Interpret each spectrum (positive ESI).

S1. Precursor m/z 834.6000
m=60.081;h=6.1 [C3H10N+]  m=67.055;h=2.2  m=71.074;h=4.1  m=73.047;h=8.7  m=79.055;h=1.8  m=81.070;h=2.5  m=86.061;h=1.6  m=86.097;h=30.5 [C5H12N+]  m=91.059;h=4.5  m=93.070;h=1.4  m=95.086;h=2.3  m=98.985;h=2.9  m=104.107;h=2.1  m=114.074;h=3.4  m=125.000;h=21.5 [C2H6O4P+]  m=149.045;h=2.3  m=167.055;h=2.0  m=184.073;h=100.0 [C5H15NO4P+]  m=185.077;h=3.9  m=225.043;h=2.2  m=239.095;h=2.4  m=285.008;h=1.9  m=299.061;h=3.8  m=300.062;h=1.8  m=355.069;h=5.2  m=356.070;h=4.1  m=357.067;h=2.1  m=651.534;h=4.0
phosphatidylcholine; PC 40:6; C48H84NO8P; [M+H]+. Only the total of carbons and double bonds is known. RT = 290 s

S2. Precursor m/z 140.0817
m=56.050;h=11.1 [C3H6N+ (C3H4N2O lost)]  m=57.045;h=10.8 [C2H5N2+ (C4H5NO lost)]  m=57.935;h=4.1  m=58.029;h=29.0 [C2H4NO+ (C4H6N2 lost)]  m=59.061;h=4.6 [C2H7N2+ (C4H3NO lost)]  m=68.050;h=4.0 [C4H6N+ (C2H4N2O lost)]  m=70.066;h=4.7 [C4H8N+ (C2H2N2O lost)]  m=71.061;h=5.4 [C3H7N2+ (C3H3NO lost)]  m=81.045;h=7.7 [C4H5N2+ (C2H5NO lost)]  m=82.066;h=3.3  m=83.061;h=2.7  m=95.061;h=5.2 [C5H7N2+ (CH3NO lost)]  m=95.086;h=2.9  m=96.056;h=3.5  m=97.065;h=3.0  m=97.076;h=7.0 [C5H9N2+ (HNCO lost)]  m=98.048;h=2.9  m=98.072;h=100.0 [C4H8N3+ (C2H2O lost)]  m=99.056;h=27.5 [C4H7N2O+ (C2H3N lost)]  m=99.075;h=4.0  m=99.092;h=2.7  m=100.051;h=4.8 [C3H6N3O+ (C3H4 lost)]  m=112.087;h=5.3 [C5H10N3+ (CO lost)]  m=116.972;h=17.0  m=122.071;h=46.1 [C6H8N3+ (H2O lost)]  m=123.075;h=3.3  m=138.103;h=12.3  m=140.082;h=56.4 [C6H10N3O+ precursor]
C6H10N3O+; most likely C6H9N3O as [M+H]+. No structure assigned. Estimated probability 0.86. RT = 292 s

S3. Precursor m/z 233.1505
m=56.050;h=60.9 [C3H6N+]  m=59.061;h=36.0 [C2H7N2+]  m=81.045;h=47.8 [C4H5N2+]  m=81.070;h=43.1 [C6H9+]  m=83.061;h=31.8 [C4H7N2+]  m=95.061;h=48.2 [C5H7N2+]  m=95.086;h=42.7 [C7H11+]  m=97.076;h=42.3 [C5H9N2+]  m=98.072;h=36.3 [C4H8N3+]  m=107.061;h=37.1 [C6H7N2+]  m=109.076;h=60.5 [C6H9N2+]  m=110.072;h=72.7 [C5H8N3+]  m=112.087;h=55.8 [C5H10N3+]  m=122.071;h=60.4 [C6H8N3+]  m=124.087;h=74.6 [C6H10N3+]  m=134.071;h=37.6 [C7H8N3+ (C4H9N3 lost)]  m=136.087;h=62.6 [C7H10N3+ (C4H7N3 lost)]  m=148.087;h=63.9 [C8H10N3+ (C3H7N3 lost)]  m=149.082;h=58.6 [C7H9N4+ (C4H8N2 lost)]  m=150.102;h=44.4  m=151.098;h=53.9 [C7H11N4+ (C4H6N2 lost)]  m=163.097;h=34.8 [C8H11N4+ (C3H6N2 lost)]  m=175.097;h=43.4  m=188.092;h=36.4  m=189.114;h=33.7 [C10H13N4+ (CH4N2 lost)]  m=190.109;h=44.5 [C9H12N5+ (C2H5N lost)]  m=231.137;h=70.2  m=233.152;h=100.0 [C11H17N6+ precursor]
Ion formula C11H17N6+; adduct and structure open. This ion alone may not settle the call. Estimated probability 0.92. RT = 292 s

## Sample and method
Mass spectrometer: Q Exactive
Method: C8 column, positive mode, Q Exactive
Run type: blank
Study: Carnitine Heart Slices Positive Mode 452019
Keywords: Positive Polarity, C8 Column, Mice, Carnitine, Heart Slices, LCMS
